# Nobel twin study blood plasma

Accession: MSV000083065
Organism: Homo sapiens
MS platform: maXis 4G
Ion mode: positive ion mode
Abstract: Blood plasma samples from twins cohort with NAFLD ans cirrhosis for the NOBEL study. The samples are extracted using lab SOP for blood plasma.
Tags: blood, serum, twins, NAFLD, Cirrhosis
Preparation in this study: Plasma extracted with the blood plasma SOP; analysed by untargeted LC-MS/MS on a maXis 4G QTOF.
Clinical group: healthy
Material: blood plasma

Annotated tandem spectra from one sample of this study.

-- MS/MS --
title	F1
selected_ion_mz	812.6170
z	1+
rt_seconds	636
Ion at 184.0733, int. 100 "C5H15NO4P+"
Ion at 812.6151, int. 16
Ion at 185.0766, int. 5
Ion at 86.0960, int. 4 "C5H12N+"
Ion at 125.0002, int. 4 "C2H6O4P+"
Ion at 810.6083, int. 2
Result: PC 38:3, C46H86NO8P, [M+H]+; phosphatidylcholine by its class-specific fragments.

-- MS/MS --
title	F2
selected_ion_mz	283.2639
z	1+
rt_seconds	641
Ion at 247.2430, int. 100 "C18H31+ loss of 2 H2O"
Ion at 265.2529, int. 82 "C18H33O+ loss of H2O"
Ion at 83.0855, int. 43 "C6H11+"
Ion at 125.0974, int. 41
Ion at 85.1014, int. 39 "C6H13+ loss of C12H22O2"
Ion at 163.1489, int. 37
Ion at 111.1157, int. 36
Ion at 135.1181, int. 32
Ion at 149.1336, int. 32
Ion at 266.2597, int. 31
Ion at 95.0860, int. 29 "C7H11+ loss of C11H24O2"
Ion at 121.1014, int. 28 "C9H13+ loss of C9H22O2"
Ion at 139.1128, int. 28
Ion at 191.1802, int. 27
Ion at 81.0697, int. 25 "C6H9+"
Ion at 93.0698, int. 25 "C7H9+ loss of C11H26O2"
Ion at 97.1008, int. 25 "C7H13+ loss of C11H22O2"
Ion at 167.1436, int. 22 "C11H19O+ loss of C7H16O"
Ion at 153.1288, int. 21
Ion at 123.1175, int. 21 "C9H15+ loss of C9H20O2"
Ion at 109.1015, int. 19 "C8H13+ loss of C10H22O2"
Ion at 181.1592, int. 19 "C12H21O+ loss of C6H14O"
Result: Ion formula C18H35O2+; adduct and structure open.

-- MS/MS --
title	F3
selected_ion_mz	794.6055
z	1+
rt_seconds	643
Ion at 184.0739, int. 100 "C5H15NO4P+"
Ion at 794.6138, int. 14 "precursor"
Ion at 185.0768, int. 9
Ion at 124.9981, int. 9
Ion at 86.0961, int. 4 "C5H12N+"
Ion at 790.5653, int. 3
Ion at 780.5458, int. 2
Ion at 790.6332, int. 2
Ion at 791.5508, int. 2
Ion at 166.0617, int. 2
Ion at 792.5946, int. 2
Ion at 186.0775, int. 1
Ion at 271.9826, int. 1
Ion at 786.5095, int. 1
Ion at 376.7164, int. 1
Ion at 676.5468, int. 1
Ion at 413.1786, int. 1
Ion at 749.3165, int. 1
Ion at 332.9666, int. 1
Ion at 786.4270, int. 1
Ion at 376.2589, int. 1
Ion at 612.5189, int. 1
Result: Lipid: PC O-38:5 (C46H84NO7P, [M+H]+).

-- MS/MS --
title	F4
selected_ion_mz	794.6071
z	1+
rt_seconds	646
Ion at 184.0735, int. 100 "C5H15NO4P+"
Ion at 794.6037, int. 14
Ion at 185.0769, int. 10
Ion at 125.0001, int. 9 "C2H6O4P+"
Ion at 86.0958, int. 4
Ion at 790.5505, int. 3
Ion at 781.6550, int. 2
Ion at 792.5995, int. 2
Ion at 778.5529, int. 2
Ion at 350.9201, int. 2
Ion at 784.4443, int. 1
Ion at 236.9882, int. 1
Ion at 186.0778, int. 1
Ion at 181.9148, int. 1
Ion at 541.2220, int. 1
Ion at 378.4535, int. 1
Ion at 391.1215, int. 1
Ion at 774.6596, int. 1
Ion at 175.0377, int. 1
Ion at 518.6785, int. 1
Ion at 492.3331, int. 1
Ion at 567.7621, int. 1
Result: Level 3: PC O-38:5 | C46H84NO7P | [M+H]+.

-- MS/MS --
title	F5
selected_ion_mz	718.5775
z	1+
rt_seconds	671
Ion at 184.0747, int. 100 "C12H10NO+"
Ion at 282.2802, int. 15 "C18H36NO+"
Ion at 124.9987, int. 13
Ion at 185.0756, int. 11
Ion at 175.9983, int. 8
Ion at 300.3138, int. 8
Ion at 219.0340, int. 7
Ion at 645.4171, int. 7
Ion at 600.6330, int. 7
Ion at 161.0783, int. 7
Ion at 191.0693, int. 7 "C11H11O3+"
Ion at 249.2574, int. 7 "C18H33+"
Ion at 699.6382, int. 6
Ion at 94.9052, int. 6
Ion at 611.7467, int. 6
Ion at 86.0938, int. 6
Ion at 175.1180, int. 6
Ion at 553.1887, int. 6
Ion at 119.0843, int. 6
Ion at 527.3915, int. 6
Ion at 144.0838, int. 5
Ion at 661.1010, int. 5
Result: Lipid: PC O-32:1 (C40H80NO7P, [M+H]+).

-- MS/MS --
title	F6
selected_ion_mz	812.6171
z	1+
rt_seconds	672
Ion at 184.0739, int. 100 "C5H15NO4P+"
Ion at 812.6177, int. 32 "precursor"
Ion at 185.0774, int. 7
Ion at 125.0001, int. 6 "C2H6O4P+"
Ion at 810.6045, int. 3
Ion at 86.0970, int. 2
Ion at 186.0781, int. 1
Result: phosphatidylcholine; PC 38:3; C46H86NO8P; [M+H]+.

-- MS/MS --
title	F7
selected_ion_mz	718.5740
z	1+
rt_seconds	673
Ion at 184.0723, int. 100 "C5H15NO4P+"
Ion at 495.2660, int. 15
Ion at 663.4658, int. 15
Ion at 86.0964, int. 12 "C5H12N+"
Ion at 282.2823, int. 10
Ion at 435.2914, int. 10
Ion at 612.7753, int. 10
Ion at 87.0425, int. 9
Ion at 124.9984, int. 9
Ion at 194.8642, int. 9
Ion at 123.0428, int. 9
Ion at 252.1046, int. 8
Ion at 697.8281, int. 7
Ion at 185.0811, int. 7 "C9H13O4+"
Ion at 290.8362, int. 7
Ion at 657.4962, int. 7
Ion at 384.0859, int. 7
Ion at 554.0851, int. 7
Ion at 305.1322, int. 7
Ion at 385.2281, int. 7
Ion at 644.2044, int. 7
Ion at 423.4009, int. 6
Result: Lipid: PC O-32:1 (C40H80NO7P, [M+H]+). Only the total of carbons and double bonds is known.

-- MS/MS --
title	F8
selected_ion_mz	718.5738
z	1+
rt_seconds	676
Ion at 184.0737, int. 100 "C5H15NO4P+"
Ion at 718.5745, int. 28 "precursor"
Ion at 125.0017, int. 14
Ion at 495.2579, int. 12
Ion at 282.2816, int. 10
Ion at 274.0102, int. 8
Ion at 185.0713, int. 7
Ion at 586.3524, int. 7
Ion at 603.8216, int. 6
Ion at 422.7225, int. 5
Ion at 104.1081, int. 5
Ion at 249.1831, int. 5
Ion at 126.0313, int. 4 "C2H9NO3P+"
Ion at 175.0171, int. 4
Ion at 222.0133, int. 4
Ion at 551.3119, int. 4
Ion at 302.8822, int. 4
Ion at 405.9757, int. 4
Ion at 611.9817, int. 4
Ion at 207.8646, int. 4
Ion at 286.1354, int. 4
Ion at 288.8937, int. 4
Result: Level 3: PC O-32:1 | C40H80NO7P | [M+H]+. Sum composition; the individual chains are not resolved.

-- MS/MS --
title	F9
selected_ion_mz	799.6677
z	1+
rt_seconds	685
Ion at 184.0734, int. 100 "C5H15NO4P+"
Ion at 780.5539, int. 11
Ion at 799.6664, int. 10 "precursor"
Ion at 796.6256, int. 7
Ion at 125.0004, int. 6 "C2H6O4P+"
Ion at 185.0772, int. 6
Ion at 781.5692, int. 4
Ion at 778.5486, int. 4
Ion at 797.6210, int. 4
Ion at 86.0960, int. 3
Ion at 186.0799, int. 2
Ion at 796.5621, int. 2
Ion at 795.6198, int. 2
Ion at 782.5755, int. 1
Ion at 104.1086, int. 1
Ion at 796.5097, int. 1
Result: [M+H]+ of SM 41:2;O2, C46H91N2O6P (rule-based lipid annotation).

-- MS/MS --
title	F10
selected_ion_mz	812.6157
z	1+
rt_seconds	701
Ion at 184.0739, int. 100 "C5H15NO4P+"
Ion at 810.6026, int. 15
Ion at 812.6160, int. 14 "precursor"
Ion at 124.9998, int. 6 "C2H6O4P+"
Ion at 185.0766, int. 6
Ion at 86.0967, int. 2
Ion at 186.0778, int. 1
Result: [M+H]+ of PC 38:3, C46H86NO8P (rule-based lipid annotation). Sum composition; the individual chains are not resolved.

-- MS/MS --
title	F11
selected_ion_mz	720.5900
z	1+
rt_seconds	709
Ion at 184.0731, int. 100 "C5H15NO4P+"
Ion at 720.5887, int. 34 "precursor"
Ion at 663.4539, int. 15
Ion at 718.5717, int. 13
Ion at 439.2022, int. 12
Ion at 383.1407, int. 9
Ion at 125.0010, int. 9
Ion at 664.4669, int. 8
Ion at 86.0978, int. 7
Ion at 185.0758, int. 6
Ion at 496.2691, int. 5
Ion at 251.0469, int. 5
Ion at 495.2799, int. 5
Ion at 432.3390, int. 5
Ion at 665.4569, int. 4
Ion at 673.6515, int. 4
Ion at 551.3427, int. 4
Ion at 540.4882, int. 3
Ion at 651.4694, int. 3
Ion at 685.4310, int. 3
Ion at 192.0111, int. 3
Ion at 267.1233, int. 3
Result: [M+H]+ of PC O-32:0, C40H82NO7P (rule-based lipid annotation). Sum composition; the individual chains are not resolved.

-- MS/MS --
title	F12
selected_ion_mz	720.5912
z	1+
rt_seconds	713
Ion at 184.0733, int. 100 "C5H15NO4P+"
Ion at 720.5903, int. 35 "precursor"
Ion at 124.9988, int. 17 "C2H6O4P+"
Ion at 663.4532, int. 15
Ion at 495.2619, int. 10
Ion at 439.2032, int. 10
Ion at 551.3345, int. 9
Ion at 496.2784, int. 9
Ion at 383.1342, int. 8
Ion at 685.4443, int. 7
Ion at 607.3922, int. 6
Ion at 327.0780, int. 5
Ion at 184.0376, int. 5 "C4H11NO5P+"
Ion at 717.5696, int. 5
Ion at 346.9233, int. 4
Ion at 328.0812, int. 4
Ion at 384.1392, int. 4
Ion at 664.4824, int. 4
Ion at 123.0823, int. 4
Ion at 436.1808, int. 4
Ion at 237.9542, int. 4
Ion at 580.2370, int. 3
Result: Lipid: PC O-32:0 (C40H82NO7P, [M+H]+). Sum composition; the individual chains are not resolved.

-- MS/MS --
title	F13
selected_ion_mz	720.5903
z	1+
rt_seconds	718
Ion at 184.0737, int. 100 "C5H15NO4P+"
Ion at 720.5896, int. 35 "precursor"
Ion at 663.4518, int. 23
Ion at 495.2706, int. 16
Ion at 383.1409, int. 16
Ion at 607.3926, int. 15
Ion at 664.4633, int. 13
Ion at 185.0756, int. 10
Ion at 551.3206, int. 10
Ion at 439.2055, int. 10
Ion at 685.4425, int. 7
Ion at 718.5768, int. 7
Ion at 86.0963, int. 7 "C5H12N+"
Ion at 327.0779, int. 6
Ion at 496.2675, int. 6
Ion at 440.2077, int. 4
Ion at 190.1065, int. 4
Ion at 717.5486, int. 3
Ion at 427.0132, int. 3
Ion at 133.0900, int. 3
Ion at 278.1442, int. 2
Ion at 264.2861, int. 2
Result: Level 3: PC O-32:0 | C40H82NO7P | [M+H]+.

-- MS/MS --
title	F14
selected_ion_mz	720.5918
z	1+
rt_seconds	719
Ion at 184.0741, int. 100 "C5H15NO4P+"
Ion at 720.5895, int. 27 "precursor"
Ion at 664.4592, int. 17
Ion at 495.2679, int. 17
Ion at 439.2079, int. 13
Ion at 663.4570, int. 13
Ion at 551.3240, int. 8
Ion at 124.9996, int. 7 "C2H6O4P+"
Ion at 383.1394, int. 6
Ion at 327.0754, int. 6
Ion at 665.4675, int. 5
Ion at 685.4220, int. 5
Ion at 384.1509, int. 5
Ion at 607.4276, int. 4
Ion at 251.0473, int. 4
Ion at 496.2605, int. 4
Ion at 552.3395, int. 4
Ion at 552.2714, int. 3
Ion at 607.3859, int. 3
Ion at 185.0767, int. 3
Ion at 718.5710, int. 3
Ion at 191.9448, int. 2
Result: Level 3: PC O-32:0 | C40H82NO7P | [M+H]+. Only the total of carbons and double bonds is known.

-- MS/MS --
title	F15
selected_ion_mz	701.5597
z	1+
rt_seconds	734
Ion at 184.0736, int. 100 "C5H15NO4P+"
Ion at 698.4158, int. 50
Ion at 371.0982, int. 26
Ion at 299.0608, int. 25
Ion at 701.5651, int. 20 "precursor"
Ion at 285.0119, int. 14
Ion at 223.0645, int. 13
Ion at 373.0999, int. 12
Ion at 429.0917, int. 12
Ion at 372.1051, int. 11
Ion at 355.0652, int. 10
Ion at 445.1076, int. 10
Ion at 356.0692, int. 8
Ion at 359.0282, int. 8
Ion at 297.0848, int. 8
Ion at 447.1149, int. 7
Ion at 699.4183, int. 7
Ion at 124.9978, int. 7 "C4HN2O3+"
Ion at 446.1274, int. 7
Ion at 225.0410, int. 6 "C9H10N2O3P+"
Ion at 281.0570, int. 6
Ion at 266.9968, int. 6
Result: Fragments are those of a sphingomyelin. Mass fits SM 34:2;O2, C39H77N2O6P, as [M+H]+. Sum composition; the individual chains are not resolved.

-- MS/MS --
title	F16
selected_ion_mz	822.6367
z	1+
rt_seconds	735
Ion at 184.0733, int. 100 "C5H15NO4P+"
Ion at 125.0001, int. 13 "C2H6O4P+"
Ion at 822.6376, int. 12 "precursor"
Ion at 185.0776, int. 10
Ion at 820.6169, int. 4
Ion at 506.3803, int. 2
Ion at 819.6246, int. 2
Ion at 760.5660, int. 2
Ion at 807.5609, int. 2
Ion at 806.5718, int. 1
Ion at 115.9663, int. 1
Ion at 146.9837, int. 1
Ion at 579.4700, int. 1
Ion at 233.1904, int. 1
Ion at 263.2471, int. 1
Ion at 359.0446, int. 1
Ion at 813.0446, int. 1
Ion at 183.8874, int. 1
Ion at 301.0730, int. 1
Ion at 363.9796, int. 1
Ion at 567.3380, int. 1
Ion at 369.1768, int. 1
Result: Lipid: PC O-40:5 (C48H88NO7P, [M+H]+).

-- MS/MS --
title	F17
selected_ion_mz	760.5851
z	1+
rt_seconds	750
Ion at 184.0737, int. 100 "C5H15NO4P+"
Ion at 760.5850, int. 30 "precursor"
Ion at 758.5710, int. 16
Ion at 185.0767, int. 7
Ion at 124.9994, int. 5 "C2H6O4P+"
Ion at 86.0969, int. 2
Result: Fragments are those of a phosphatidylcholine. Mass fits PC 34:1, C42H82NO8P, as [M+H]+.

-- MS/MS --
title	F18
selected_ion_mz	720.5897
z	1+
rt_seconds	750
Ion at 184.0735, int. 100 "C5H15NO4P+"
Ion at 720.5947, int. 26 "precursor"
Ion at 185.0781, int. 6
Ion at 86.0957, int. 5 "C5H12N+"
Ion at 125.0028, int. 4
Ion at 718.5742, int. 3
Ion at 663.4620, int. 3
Ion at 495.2621, int. 3
Ion at 695.2769, int. 2
Ion at 182.0292, int. 2
Ion at 314.2811, int. 2
Ion at 508.3339, int. 2
Ion at 583.3140, int. 2
Ion at 191.0193, int. 2
Ion at 447.2703, int. 2
Ion at 144.0940, int. 2
Ion at 615.7640, int. 2
Ion at 351.1674, int. 2
Ion at 392.7515, int. 2
Ion at 668.0308, int. 2
Ion at 718.7256, int. 2
Ion at 167.0341, int. 2
Result: Level 3: PC O-32:0 | C40H82NO7P | [M+H]+. Only the total of carbons and double bonds is known.

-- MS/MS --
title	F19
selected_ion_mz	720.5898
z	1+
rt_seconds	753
Ion at 184.0737, int. 100 "C5H15NO4P+"
Ion at 720.5918, int. 34
Ion at 185.0781, int. 9
Ion at 124.9981, int. 8
Ion at 86.0988, int. 6
Ion at 718.5891, int. 5
Ion at 313.2667, int. 3
Ion at 200.9890, int. 3
Ion at 193.1379, int. 3
Ion at 184.0053, int. 3
Ion at 181.0835, int. 3
Ion at 440.7090, int. 3
Ion at 338.1483, int. 2
Ion at 95.0856, int. 2
Ion at 211.0934, int. 2
Ion at 340.1745, int. 2
Ion at 338.0916, int. 2
Ion at 243.1349, int. 2
Ion at 312.8440, int. 2
Ion at 517.4385, int. 2
Ion at 155.0183, int. 2
Ion at 191.0266, int. 2
Result: [M+H]+ of PC O-32:0, C40H82NO7P (rule-based lipid annotation). Sum composition; the individual chains are not resolved.

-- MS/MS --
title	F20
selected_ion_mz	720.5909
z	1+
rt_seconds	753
Ion at 184.0740, int. 100 "C5H15NO4P+"
Ion at 720.5911, int. 25 "precursor"
Ion at 124.9989, int. 6 "C2H6O4P+"
Ion at 185.0791, int. 4
Ion at 718.5533, int. 3
Ion at 663.4509, int. 2
Ion at 166.0626, int. 2
Ion at 197.0800, int. 2
Ion at 206.0645, int. 2
Ion at 187.0791, int. 2
Ion at 248.1650, int. 2
Ion at 448.1685, int. 2
Ion at 86.0979, int. 2
Ion at 186.0757, int. 2
Ion at 460.1095, int. 2
Ion at 718.4586, int. 1
Ion at 80.9486, int. 1
Ion at 193.0027, int. 1
Ion at 254.1564, int. 1
Ion at 283.2857, int. 1
Ion at 551.3199, int. 1
Ion at 179.0537, int. 1
Result: Lipid: PC O-32:0 (C40H82NO7P, [M+H]+).

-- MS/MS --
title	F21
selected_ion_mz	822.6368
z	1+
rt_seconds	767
Ion at 184.0736, int. 100 "C5H15NO4P+"
Ion at 822.6382, int. 17 "precursor"
Ion at 125.0006, int. 10 "C2H6O4P+"
Ion at 808.5929, int. 5
Ion at 185.0768, int. 4
Ion at 820.6224, int. 4
Ion at 808.6488, int. 3
Ion at 809.5833, int. 3
Ion at 819.5918, int. 3
Ion at 820.6526, int. 3
Ion at 239.0962, int. 3
Ion at 283.2671, int. 2
Ion at 117.0900, int. 2
Ion at 359.0297, int. 2
Ion at 821.0989, int. 2
Ion at 329.1613, int. 2
Ion at 195.1445, int. 2
Ion at 773.6886, int. 2
Ion at 759.5250, int. 2
Ion at 818.5876, int. 2
Ion at 108.0899, int. 1
Ion at 328.1340, int. 1
Result: [M+H]+ of PC O-40:5, C48H88NO7P (rule-based lipid annotation). Sum composition; the individual chains are not resolved.

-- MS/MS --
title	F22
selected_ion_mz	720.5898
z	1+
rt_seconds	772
Ion at 184.0741, int. 100 "C5H15NO4P+"
Ion at 720.5907, int. 26 "precursor"
Ion at 663.4607, int. 12
Ion at 359.2668, int. 8
Ion at 125.0005, int. 6 "C2H6O4P+"
Ion at 185.0809, int. 6 "C9H13O4+"
Ion at 718.5850, int. 6
Ion at 364.2598, int. 5 "C18H39NO4P+"
Ion at 133.0854, int. 4
Ion at 269.1391, int. 4
Ion at 162.1374, int. 4
Ion at 597.2297, int. 4
Ion at 271.1254, int. 4
Ion at 327.0760, int. 4
Ion at 351.8244, int. 4
Ion at 117.0500, int. 3
Ion at 104.1059, int. 3
Ion at 375.9093, int. 3
Ion at 514.3522, int. 3
Ion at 387.2001, int. 3
Ion at 717.5903, int. 3
Ion at 159.1169, int. 3
Result: ether phosphatidylcholine; PC O-32:0; C40H82NO7P; [M+H]+. Sum composition; the individual chains are not resolved.

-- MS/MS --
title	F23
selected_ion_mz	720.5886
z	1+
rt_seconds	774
Ion at 184.0729, int. 100 "C5H15NO4P+"
Ion at 720.5928, int. 28 "precursor"
Ion at 364.2595, int. 12 "C18H39NO4P+"
Ion at 124.9997, int. 11 "C2H6O4P+"
Ion at 359.2570, int. 11 "C23H35O3+"
Ion at 86.0974, int. 6 "C5H12N+"
Ion at 718.5996, int. 6
Ion at 360.2562, int. 6
Ion at 185.0711, int. 5
Ion at 279.2657, int. 5
Ion at 495.2768, int. 4
Ion at 266.2965, int. 4
Ion at 93.0723, int. 4
Ion at 456.7621, int. 4
Ion at 581.5012, int. 3
Ion at 165.0956, int. 3
Ion at 384.7456, int. 3
Ion at 182.0855, int. 3
Ion at 237.1432, int. 3
Ion at 256.1287, int. 3
Ion at 212.1224, int. 3
Ion at 383.1336, int. 3
Result: ether phosphatidylcholine; PC O-32:0; C40H82NO7P; [M+H]+. Sum composition; the individual chains are not resolved.

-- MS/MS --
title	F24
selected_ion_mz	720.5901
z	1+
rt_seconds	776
Ion at 184.0731, int. 100 "C5H15NO4P+"
Ion at 720.5918, int. 26 "precursor"
Ion at 359.2564, int. 21 "C23H35O3+"
Ion at 266.2834, int. 8 "C18H36N+"
Ion at 364.2588, int. 8
Ion at 201.1656, int. 6
Ion at 79.0549, int. 6 "C6H7+"
Ion at 95.0874, int. 6
Ion at 117.0733, int. 6
Ion at 361.2593, int. 5
Ion at 365.2724, int. 4
Ion at 185.0757, int. 4
Ion at 360.2629, int. 4
Ion at 183.1184, int. 4
Ion at 717.3188, int. 4
Ion at 608.4001, int. 4
Ion at 184.0406, int. 4
Ion at 156.0944, int. 3
Ion at 439.2025, int. 3
Ion at 137.0577, int. 3
Ion at 279.2679, int. 3
Ion at 106.0750, int. 3
Result: Level 3: PC O-32:0 | C40H82NO7P | [M+H]+. Only the total of carbons and double bonds is known.

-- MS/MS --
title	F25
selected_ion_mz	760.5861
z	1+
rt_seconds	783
Ion at 184.0739, int. 100 "C5H15NO4P+"
Ion at 760.5852, int. 29 "precursor"
Ion at 758.5693, int. 14
Ion at 185.0783, int. 7
Ion at 124.9999, int. 6 "C2H6O4P+"
Ion at 86.0971, int. 2
Result: Level 3: PC 34:1 | C42H82NO8P | [M+H]+.
